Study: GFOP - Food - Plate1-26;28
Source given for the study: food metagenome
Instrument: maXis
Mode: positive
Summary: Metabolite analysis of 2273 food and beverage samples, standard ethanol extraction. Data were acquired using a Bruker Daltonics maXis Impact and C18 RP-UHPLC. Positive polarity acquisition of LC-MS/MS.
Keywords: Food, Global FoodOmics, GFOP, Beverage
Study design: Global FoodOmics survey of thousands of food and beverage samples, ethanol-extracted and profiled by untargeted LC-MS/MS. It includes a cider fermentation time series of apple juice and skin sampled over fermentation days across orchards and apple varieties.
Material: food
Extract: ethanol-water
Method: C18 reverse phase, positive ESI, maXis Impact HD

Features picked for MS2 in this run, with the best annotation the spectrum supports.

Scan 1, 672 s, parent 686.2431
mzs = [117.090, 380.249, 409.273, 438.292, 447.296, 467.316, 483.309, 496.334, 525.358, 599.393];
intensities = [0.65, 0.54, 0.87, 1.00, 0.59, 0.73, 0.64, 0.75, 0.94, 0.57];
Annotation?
Unassigned.

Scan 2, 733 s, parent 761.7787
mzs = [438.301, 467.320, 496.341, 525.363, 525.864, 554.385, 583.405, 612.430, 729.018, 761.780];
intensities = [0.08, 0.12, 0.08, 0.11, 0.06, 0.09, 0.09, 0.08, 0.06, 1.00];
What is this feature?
Unassigned.

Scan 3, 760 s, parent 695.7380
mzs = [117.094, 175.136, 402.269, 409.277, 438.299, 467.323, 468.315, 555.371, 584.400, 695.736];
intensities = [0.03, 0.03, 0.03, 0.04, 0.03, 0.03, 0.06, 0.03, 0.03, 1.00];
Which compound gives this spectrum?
Unassigned.

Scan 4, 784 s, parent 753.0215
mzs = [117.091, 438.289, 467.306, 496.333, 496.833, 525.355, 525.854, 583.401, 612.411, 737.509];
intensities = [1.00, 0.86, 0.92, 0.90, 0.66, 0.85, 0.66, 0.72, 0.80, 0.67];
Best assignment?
No confident match or formula.
